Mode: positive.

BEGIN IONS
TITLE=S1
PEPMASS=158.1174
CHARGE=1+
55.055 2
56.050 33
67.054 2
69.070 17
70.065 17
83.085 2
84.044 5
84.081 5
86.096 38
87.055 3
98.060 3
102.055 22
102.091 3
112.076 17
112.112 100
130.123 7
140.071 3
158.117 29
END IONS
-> Ion C8H16NO2+, likely [M+H]+ of C8H15NO2; structure open. Class: Carboxylic acids and derivatives. Confidence 0.88. tR 3.5 min.
Structure candidates for C8H15NO2 [M+H]+, most likely first: 2-(ethenylamino)-4-methylpentanoic acid, C=CNC(CC(C)C)C(=O)O (0.13); 2-methyl-4-(2-methylpropyl)-1,3-oxazolidin-5-one, CC(C)CC1NC(C)OC1=O (0.04); none of these (0.83)
Fragment ions: 56.050: C3H6N+; 69.070: C5H9+ (loss of C3H7NO2); 70.065: C4H8N+ (loss of C4H8O2); 84.044: C4H6NO+ (loss of C4H10O); 84.081: C5H10N+ (loss of C3H6O2); 86.096: C5H12N+ (loss of C3H4O2); 102.055: C4H8NO2+ (loss of C4H8); 112.076: C6H10NO+ (loss of C2H6O); 112.112: C7H14N+ (loss of CH2O2); 130.123: C7H16NO+ (loss of CO); 158.117: C8H16NO2+ precursor

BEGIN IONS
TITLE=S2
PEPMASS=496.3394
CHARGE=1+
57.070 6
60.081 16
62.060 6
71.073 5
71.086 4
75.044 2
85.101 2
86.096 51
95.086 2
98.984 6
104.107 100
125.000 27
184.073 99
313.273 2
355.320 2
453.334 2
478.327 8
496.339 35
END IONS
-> lysophosphatidylcholine; LPC 16:0; C24H50NO7P; [M+H]+. The spectrum gives chain length, not branching or attachment site. tR 3.6 min.
Fragment ions: 57.070: C4H9+; 60.081: C3H10N+; 62.060: C2H8NO+; 86.096: C5H12N+; 98.984: H4O4P+; 104.107: C5H14NO+; 125.000: C2H6O4P+; 184.073: C5H15NO4P+; 496.339: C24H51NO7P+ precursor

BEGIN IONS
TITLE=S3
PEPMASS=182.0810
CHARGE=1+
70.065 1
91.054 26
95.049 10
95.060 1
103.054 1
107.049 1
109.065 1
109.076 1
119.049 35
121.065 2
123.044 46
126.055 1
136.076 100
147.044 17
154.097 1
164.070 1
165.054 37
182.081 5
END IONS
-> Ion formula C9H12NO3+; adduct and structure open. Class: Carboxylic acids and derivatives. Confidence 1.00. tR 3.5 min.
Fragment ions: 91.054: C7H7+ (loss of C2H5NO3); 95.049: C6H7O+ (loss of C3H5NO2); 119.049: C8H7O+ (loss of CH5NO2); 123.044: C7H7O2+ (loss of C2H5NO); 136.076: C8H10NO+ (loss of CH2O2); 147.044: C9H7O2+ (loss of H2O + NH3); 165.054: C9H9O3+ (loss of NH3); 182.081: C9H12NO3+ precursor

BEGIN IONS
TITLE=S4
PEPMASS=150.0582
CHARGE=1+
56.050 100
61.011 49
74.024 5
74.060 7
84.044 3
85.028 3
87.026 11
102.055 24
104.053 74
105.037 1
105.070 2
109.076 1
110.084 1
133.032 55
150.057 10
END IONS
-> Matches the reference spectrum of Methionine. Formula C5H11NO2S, ion [M+H]+, structure OC(=O)C(N)CCSC. Regioisomers cannot be ruled out by MS2. Compound class: Organic acids and derivatives > Carboxylic acids and derivatives. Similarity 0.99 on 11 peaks. tR 3.6 min.
Fragment ions: 56.050: C3H6N+ (loss of C2H6O2S); 61.011: C2H5S+ (loss of C3H7NO2); 74.024: C2H4NO2+ (loss of C3H8S); 74.060: C3H8NO+ (loss of C2H4OS); 84.044: C4H6NO+ (loss of CH6OS); 85.028: C4H5O2+ (loss of CH7NS); 87.026: C4H7S+ (loss of CH5NO2); 102.055: C4H8NO2+ (loss of CH4S); 104.053: C4H10NS+ (loss of CH2O2); 105.037: C4H9OS+ (loss of CH3NO); 133.032: C5H9O2S+ (loss of NH3); 150.057: C5H12NO2S+ precursor

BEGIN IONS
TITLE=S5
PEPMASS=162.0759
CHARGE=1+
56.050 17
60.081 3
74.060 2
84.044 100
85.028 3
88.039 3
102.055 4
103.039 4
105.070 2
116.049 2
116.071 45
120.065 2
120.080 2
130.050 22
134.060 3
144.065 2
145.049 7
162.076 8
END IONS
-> [M+H]+, C6H11NO4, COC(=O)CCC(N)C(=O)O, Glutamic acid gamma methyl ester [level 2]. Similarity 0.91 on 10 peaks. tR 3.5 min.
Fragment ions: 56.050: C3H6N+; 84.044: C4H6NO+ (loss of C2H6O3); 85.028: C4H5O2+ (loss of C2H7NO2); 102.055: C4H8NO2+ (loss of C2H4O2); 103.039: C4H7O3+ (loss of C2H5NO); 116.071: C5H10NO2+ (loss of CH2O2); 130.050: C5H8NO3+ (loss of CH4O); 144.065: C6H10NO3+ (loss of H2O); 145.049: C6H9O4+ (loss of NH3); 162.076: C6H12NO4+ precursor

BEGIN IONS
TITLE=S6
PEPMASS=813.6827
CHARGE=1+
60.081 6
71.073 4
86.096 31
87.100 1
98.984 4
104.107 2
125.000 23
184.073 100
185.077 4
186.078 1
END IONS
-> Lipid: SM 42:2;O2 (C47H93N2O6P, [M+H]+). Only the total of carbons and double bonds is known. tR 3.4 min.
Fragment ions: 60.081: C3H10N+; 86.096: C5H12N+; 98.984: H4O4P+; 125.000: C2H6O4P+; 184.073: C5H15NO4P+

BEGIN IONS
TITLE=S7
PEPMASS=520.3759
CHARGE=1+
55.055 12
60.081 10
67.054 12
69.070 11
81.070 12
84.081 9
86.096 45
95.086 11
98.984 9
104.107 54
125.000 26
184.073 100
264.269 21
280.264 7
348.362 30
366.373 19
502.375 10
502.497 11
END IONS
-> Ion formula C27H55NO6P+; adduct and structure open. Class: Glycerophospholipids. Confidence 0.96. tR 3.6 min.
Fragment ions: 55.055: C4H7+; 60.081: C3H10N+; 67.054: C5H7+; 69.070: C5H9+; 81.070: C6H9+; 84.081: C5H10N+; 86.096: C5H12N+; 95.086: C7H11+; 98.984: H4O4P+; 104.107: C5H14NO+; 125.000: C2H6O4P+; 184.073: C5H15NO4P+; 264.269: C18H34N+; 280.264: C18H34NO+; 348.362: C24H46N+; 366.373: C24H48NO+

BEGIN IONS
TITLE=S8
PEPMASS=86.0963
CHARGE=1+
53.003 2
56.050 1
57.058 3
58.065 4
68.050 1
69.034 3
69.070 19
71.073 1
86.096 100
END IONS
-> Ion formula C5H12N+; adduct and structure open. Confidence 1.00. tR 3.6 min.
Fragment ions: 56.050: C3H6N+ (loss of C2H6); 58.065: C3H8N+ (loss of C2H4); 69.070: C5H9+ (loss of NH3); 86.096: C5H12N+ precursor

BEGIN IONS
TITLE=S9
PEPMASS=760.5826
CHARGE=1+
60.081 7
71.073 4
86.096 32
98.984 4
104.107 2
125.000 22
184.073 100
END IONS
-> Lipid: PC 34:1 (C42H82NO8P, [M+H]+). Sum composition; the individual chains are not resolved. tR 3.5 min.
Fragment ions: 60.081: C3H10N+; 86.096: C5H12N+; 125.000: C2H6O4P+; 184.073: C5H15NO4P+

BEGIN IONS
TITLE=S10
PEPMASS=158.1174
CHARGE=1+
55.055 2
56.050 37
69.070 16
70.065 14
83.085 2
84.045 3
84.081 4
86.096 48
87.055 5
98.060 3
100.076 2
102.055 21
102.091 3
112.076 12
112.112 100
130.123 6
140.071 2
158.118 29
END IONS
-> Ion C8H16NO2+, likely [M+H]+ of C8H15NO2; structure open. Class: Carboxylic acids and derivatives. Confidence 0.88. tR 3.7 min.
Structure candidates for C8H15NO2 [M+H]+, most likely first: 2-(ethenylamino)-4-methylpentanoic acid, C=CNC(CC(C)C)C(=O)O (0.13); 2-methyl-4-(2-methylpropyl)-1,3-oxazolidin-5-one, CC(C)CC1NC(C)OC1=O (0.04); none of these (0.83)
Fragment ions: 56.050: C3H6N+; 69.070: C5H9+ (loss of C3H7NO2); 70.065: C4H8N+ (loss of C4H8O2); 86.096: C5H12N+ (loss of C3H4O2); 102.055: C4H8NO2+ (loss of C4H8); 112.076: C6H10NO+ (loss of C2H6O); 112.112: C7H14N+ (loss of CH2O2); 130.123: C7H16NO+ (loss of CO); 158.118: C8H16NO2+ precursor

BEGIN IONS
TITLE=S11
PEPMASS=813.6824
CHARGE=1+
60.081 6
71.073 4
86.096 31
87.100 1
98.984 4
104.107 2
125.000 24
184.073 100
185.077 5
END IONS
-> Level 3: SM 42:2;O2 | C47H93N2O6P | [M+H]+. tR 3.6 min.
Fragment ions: 60.081: C3H10N+; 86.096: C5H12N+; 98.984: H4O4P+; 125.000: C2H6O4P+; 184.073: C5H15NO4P+

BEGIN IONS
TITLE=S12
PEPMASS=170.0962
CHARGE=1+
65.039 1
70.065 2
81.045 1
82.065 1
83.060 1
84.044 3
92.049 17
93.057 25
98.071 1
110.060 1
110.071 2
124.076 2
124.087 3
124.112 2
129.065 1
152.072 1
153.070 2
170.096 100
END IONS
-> Ion formula C12H12N+; adduct and structure open. Class: Benzene and substituted derivatives. Confidence 1.00. tR 3.5 min.
Fragment ions: 65.039: C5H5+; 70.065: C4H8N+; 92.049: C6H6N+ (loss of C6H6); 93.057: C6H7N+•; 153.070: C12H9+ (loss of NH3); 170.096: C12H12N+ precursor

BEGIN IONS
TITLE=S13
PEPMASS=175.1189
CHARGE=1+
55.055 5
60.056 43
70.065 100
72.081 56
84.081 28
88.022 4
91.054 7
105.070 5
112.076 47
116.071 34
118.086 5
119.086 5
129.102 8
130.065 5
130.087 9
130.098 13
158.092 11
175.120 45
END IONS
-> Ion C6H15N4O2+, likely [M+H]+ of C6H14N4O2; structure open. Class: Carboxylic acids and derivatives. Confidence 0.89. tR 3.6 min.
Structure candidates for C6H14N4O2 [M+H]+, most likely first: Arginine, NC(N)=NCCCC(N)C(=O)O (0.41); none of these (0.59)
Fragment ions: 55.055: C4H7+; 70.065: C4H8N+; 72.081: C4H10N+; 84.081: C5H10N+ (loss of CH5N3O2); 116.071: C5H10NO2+ (loss of CH5N3); 118.086: C5H12NO2+ (loss of CH3N3); 130.098: C5H12N3O+ (loss of CH3NO); 158.092: C6H12N3O2+ (loss of NH3); 175.120: C6H15N4O2+ precursor

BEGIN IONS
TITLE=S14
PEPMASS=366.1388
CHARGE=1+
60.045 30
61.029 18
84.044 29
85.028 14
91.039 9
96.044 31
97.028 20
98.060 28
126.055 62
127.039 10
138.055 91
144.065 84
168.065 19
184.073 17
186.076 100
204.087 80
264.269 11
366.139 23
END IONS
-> Ion formula C14H24NO10+; adduct and structure open. Class: Organooxygen compounds. Confidence 1.00. tR 3.5 min.
Fragment ions: 60.045: C2H6NO+; 61.029: C2H5O2+; 84.044: C4H6NO+; 85.028: C4H5O2+; 91.039: C3H7O3+; 96.044: C5H6NO+; 97.028: C5H5O2+; 98.060: C5H8NO+; 126.055: C6H8NO2+; 127.039: C6H7O3+; 138.055: C7H8NO2+; 144.065: C6H10NO3+; 168.065: C8H10NO3+; 184.073: C9H12O4+•; 186.076: C8H12NO4+; 204.087: C8H14NO5+; 366.139: C14H24NO10+ precursor

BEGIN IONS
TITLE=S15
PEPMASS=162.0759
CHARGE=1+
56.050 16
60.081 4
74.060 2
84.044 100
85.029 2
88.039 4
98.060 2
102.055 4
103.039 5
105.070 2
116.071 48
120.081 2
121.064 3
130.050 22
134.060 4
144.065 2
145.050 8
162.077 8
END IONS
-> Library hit: Glutamic acid gamma methyl ester; C6H11NO4; [M+H]+; COC(=O)CCC(N)C(=O)O. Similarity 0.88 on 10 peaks. tR 3.7 min.
Fragment ions: 56.050: C3H6N+; 84.044: C4H6NO+ (loss of C2H6O3); 85.029: C4H5O2+ (loss of C2H7NO2); 98.060: C5H8NO+ (loss of CH2O2 + H2O); 102.055: C4H8NO2+ (loss of C2H4O2); 103.039: C4H7O3+ (loss of C2H5NO); 116.071: C5H10NO2+ (loss of CH2O2); 130.050: C5H8NO3+ (loss of CH4O); 144.065: C6H10NO3+ (loss of H2O); 145.050: C6H9O4+ (loss of NH3); 162.077: C6H12NO4+ precursor

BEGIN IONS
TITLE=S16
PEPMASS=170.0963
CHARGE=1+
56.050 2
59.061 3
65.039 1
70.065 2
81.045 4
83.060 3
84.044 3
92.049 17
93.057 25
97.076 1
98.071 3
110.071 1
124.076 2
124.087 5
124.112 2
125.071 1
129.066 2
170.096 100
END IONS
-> Ion formula C12H12N+; adduct and structure open. Class: Benzene and substituted derivatives. Confidence 1.00. tR 3.7 min.
Fragment ions: 56.050: C3H6N+; 65.039: C5H5+; 70.065: C4H8N+; 92.049: C6H6N+ (loss of C6H6); 93.057: C6H7N+•; 170.096: C12H12N+ precursor

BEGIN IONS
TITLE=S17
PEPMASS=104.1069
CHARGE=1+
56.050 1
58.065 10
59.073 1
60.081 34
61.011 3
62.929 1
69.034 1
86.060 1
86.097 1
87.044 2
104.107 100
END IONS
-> Ion formula C5H14NO+; adduct and structure open. Class: Organonitrogen compounds. May be an in-source fragment. Confidence 1.00. tR 3.6 min.
Fragment ions: 58.065: C3H8N+ (loss of C2H6O); 60.081: C3H10N+ (loss of C2H4O); 104.107: C5H14NO+ precursor

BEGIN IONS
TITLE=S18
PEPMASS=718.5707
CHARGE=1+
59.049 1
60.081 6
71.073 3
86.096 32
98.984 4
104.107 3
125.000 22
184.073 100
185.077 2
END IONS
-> ether phosphatidylcholine; PC O-32:1; C40H80NO7P; [M+H]+. Only the total of carbons and double bonds is known. tR 3.6 min.
Fragment ions: 60.081: C3H10N+; 86.096: C5H12N+; 125.000: C2H6O4P+; 184.073: C5H15NO4P+

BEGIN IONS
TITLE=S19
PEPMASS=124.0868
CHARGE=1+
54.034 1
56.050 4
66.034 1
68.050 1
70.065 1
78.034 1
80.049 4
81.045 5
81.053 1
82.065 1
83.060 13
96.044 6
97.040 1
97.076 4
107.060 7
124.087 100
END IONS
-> Ion formula C6H10N3+; adduct and structure open. Confidence 1.00. tR 3.7 min.
Fragment ions: 54.034: C3H4N+ (loss of C3H6N2); 56.050: C3H6N+ (loss of C3H4N2); 66.034: C4H4N+ (loss of C2H6N2); 68.050: C4H6N+ (loss of C2H4N2); 70.065: C4H8N+ (loss of C2H2N2); 78.034: C5H4N+ (loss of CH6N2); 80.049: C5H6N+ (loss of CH4N2); 81.045: C4H5N2+ (loss of C2H5N); 82.065: C5H8N+ (loss of CH2N2); 83.060: C4H7N2+ (loss of C2H3N); 97.076: C5H9N2+ (loss of HCN); 107.060: C6H7N2+ (loss of NH3); 124.087: C6H10N3+ precursor

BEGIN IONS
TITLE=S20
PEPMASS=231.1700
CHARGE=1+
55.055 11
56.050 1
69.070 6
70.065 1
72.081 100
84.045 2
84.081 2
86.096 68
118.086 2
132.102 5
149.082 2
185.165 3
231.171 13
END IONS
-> Putatively ValylIsoleucine (C11H22N2O3, [M+H]+): CCC(C)C(NC(=O)C(N)C(C)C)C(=O)O No standard was run, so an isomer is possible. Compound class: Organic acids and derivatives / Carboxylic acids and derivatives. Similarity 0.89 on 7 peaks. tR 3.7 min.
Fragment ions: 55.055: C4H7+; 70.065: C4H8N+; 72.081: C4H10N+; 84.081: C5H10N+; 86.096: C5H12N+; 132.102: C6H14NO2+ (loss of C5H9NO); 185.165: C10H21N2O+ (loss of CH2O2); 231.171: C11H23N2O3+ precursor

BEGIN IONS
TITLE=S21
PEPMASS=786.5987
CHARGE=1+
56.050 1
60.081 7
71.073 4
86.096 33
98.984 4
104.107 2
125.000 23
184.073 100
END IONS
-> PC 36:2, C44H84NO8P, [M+H]+; phosphatidylcholine by its class-specific fragments. Sum composition; the individual chains are not resolved. tR 3.4 min.
Fragment ions: 60.081: C3H10N+; 86.096: C5H12N+; 98.984: H4O4P+; 125.000: C2H6O4P+; 184.073: C5H15NO4P+

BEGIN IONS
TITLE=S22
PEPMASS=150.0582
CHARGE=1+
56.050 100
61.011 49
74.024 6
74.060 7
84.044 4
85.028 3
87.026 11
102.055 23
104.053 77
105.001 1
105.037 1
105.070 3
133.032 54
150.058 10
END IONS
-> Putatively Methionine (C5H11NO2S, [M+H]+): CSCCC(N)C(=O)O Isomers are not excluded. Belongs to Organic acids and derivatives > Carboxylic acids and derivatives. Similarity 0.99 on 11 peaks. tR 3.4 min.
Fragment ions: 56.050: C3H6N+ (loss of C2H6O2S); 61.011: C2H5S+ (loss of C3H7NO2); 74.024: C2H4NO2+ (loss of C3H8S); 74.060: C3H8NO+ (loss of C2H4OS); 84.044: C4H6NO+ (loss of CH6OS); 85.028: C4H5O2+ (loss of CH7NS); 87.026: C4H7S+ (loss of CH5NO2); 102.055: C4H8NO2+ (loss of CH4S); 104.053: C4H10NS+ (loss of CH2O2); 105.037: C4H9OS+ (loss of CH3NO); 133.032: C5H9O2S+ (loss of NH3); 150.058: C5H12NO2S+ precursor

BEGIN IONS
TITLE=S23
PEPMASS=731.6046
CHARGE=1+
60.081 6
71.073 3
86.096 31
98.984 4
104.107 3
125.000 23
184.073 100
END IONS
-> [M+H]+ of SM 36:1;O2, C41H83N2O6P (rule-based lipid annotation). tR 3.5 min.
Fragment ions: 60.081: C3H10N+; 86.096: C5H12N+; 125.000: C2H6O4P+; 184.073: C5H15NO4P+

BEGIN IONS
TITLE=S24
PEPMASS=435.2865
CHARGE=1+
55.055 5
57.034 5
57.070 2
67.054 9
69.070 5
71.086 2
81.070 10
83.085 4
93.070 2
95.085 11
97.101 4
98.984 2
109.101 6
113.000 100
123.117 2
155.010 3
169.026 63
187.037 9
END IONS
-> Ion C22H44O6P+, likely [M+H]+ of C22H43O6P; structure open. Confidence 0.98. tR 3.4 min.
Structure candidates for C22H43O6P [M+H]+, most likely first: CCCCCCCCC=CCCCCCCC=COCC(O)COP(=O)(O)OC (in silico) (0.15); none of these (0.85)
Fragment ions: 55.055: C4H7+; 57.034: C3H5O+; 67.054: C5H7+; 69.070: C5H9+; 81.070: C6H9+; 83.085: C6H11+; 95.085: C7H11+; 97.101: C7H13+; 109.101: C8H13+; 113.000: CH6O4P+; 169.026: C4H10O5P+; 187.037: C4H12O6P+

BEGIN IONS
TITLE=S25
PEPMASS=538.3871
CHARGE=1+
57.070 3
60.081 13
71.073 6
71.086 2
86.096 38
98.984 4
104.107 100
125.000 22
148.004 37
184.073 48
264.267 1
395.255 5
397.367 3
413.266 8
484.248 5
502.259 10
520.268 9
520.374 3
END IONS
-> LPC 19:0, C27H56NO7P, [M+H]+; lysophosphatidylcholine by its class-specific fragments. The spectrum gives chain length, not branching or attachment site. tR 3.5 min.
Fragment ions: 60.081: C3H10N+; 86.096: C5H12N+; 104.107: C5H14NO+; 125.000: C2H6O4P+; 184.073: C5H15NO4P+; 395.255: C19H40O6P+; 413.266: C19H42O7P+

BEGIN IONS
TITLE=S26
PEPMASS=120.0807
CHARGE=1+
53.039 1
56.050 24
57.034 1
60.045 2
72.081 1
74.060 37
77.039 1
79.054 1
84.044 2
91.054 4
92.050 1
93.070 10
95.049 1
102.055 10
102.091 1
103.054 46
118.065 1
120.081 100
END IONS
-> Ion formula C8H10N+; adduct and structure open. Confidence 1.00. tR 3.6 min.
Fragment ions: 56.050: C3H6N+ (loss of C5H4); 91.054: C7H7+ (loss of CH3N); 93.070: C7H9+ (loss of HCN); 103.054: C8H7+ (loss of NH3); 120.081: C8H10N+ precursor

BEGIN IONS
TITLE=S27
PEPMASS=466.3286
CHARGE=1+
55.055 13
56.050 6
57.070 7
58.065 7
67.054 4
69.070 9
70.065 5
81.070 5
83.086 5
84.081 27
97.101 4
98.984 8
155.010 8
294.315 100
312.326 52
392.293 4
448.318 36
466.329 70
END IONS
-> Ion C23H49NO6P+, likely [M+H]+ of C23H48NO6P; structure open. Class: Glycerophospholipids. Confidence 0.97. tR 3.7 min.
Fragment ions: 55.055: C4H7+; 56.050: C3H6N+; 57.070: C4H9+; 58.065: C3H8N+; 69.070: C5H9+; 70.065: C4H8N+; 81.070: C6H9+; 83.086: C6H11+; 84.081: C5H10N+; 98.984: H4O4P+; 155.010: C3H8O5P+; 294.315: C20H40N+; 312.326: C20H42NO+; 392.293: C20H43NO4P+ (loss of C3H6O2); 448.318: C23H47NO5P+ (loss of H2O); 466.329: C23H49NO6P+ precursor

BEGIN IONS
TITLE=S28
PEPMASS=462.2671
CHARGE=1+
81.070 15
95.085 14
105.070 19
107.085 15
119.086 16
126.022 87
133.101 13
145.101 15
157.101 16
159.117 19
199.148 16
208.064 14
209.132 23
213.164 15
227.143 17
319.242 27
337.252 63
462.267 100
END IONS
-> Level 3: related to the [M+H-2H2O]+ ion of Taurocholic acid, CC(CCC(=O)NCCS(=O)(=O)O)C1CCC2C3C(O)CC4CC(O)CCC4(C)C3CC(O)C12C, with -H2O (-18.0106 Da). That gives C26H40NO4S+. Treat the relationship as a lead only. tR 3.6 min.
Fragment ions: 81.070: C6H9+; 95.085: C7H11+; 105.070: C8H9+; 107.085: C8H11+; 119.086: C9H11+; 126.022: C2H8NO3S+; 133.101: C10H13+; 145.101: C11H13+; 157.101: C12H13+; 159.117: C12H15+; 199.148: C15H19+; 208.064: C7H14NO4S+; 209.132: C16H17+; 213.164: C16H21+; 319.242: C24H31+; 337.252: C24H33O+; 462.267: C26H40NO4S+ precursor

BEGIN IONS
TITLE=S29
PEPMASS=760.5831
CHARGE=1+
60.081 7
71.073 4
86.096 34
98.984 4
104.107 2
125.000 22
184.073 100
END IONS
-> Lipid: PC 34:1 (C42H82NO8P, [M+H]+). Only the total of carbons and double bonds is known. tR 3.7 min.
Fragment ions: 60.081: C3H10N+; 86.096: C5H12N+; 125.000: C2H6O4P+; 184.073: C5H15NO4P+

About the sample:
Organism or sample type: Mus musculus
Mass spectrometer: Q Exactive
Health: healthy
Distance from anus: 50 cm
Treatment: uninfected control
Setting: duodenum
Material: small intestine tissue
Time: 12 days post infection
Method: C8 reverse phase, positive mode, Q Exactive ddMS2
Title: Mice GIMap Small-Intestine Positive
MassIVE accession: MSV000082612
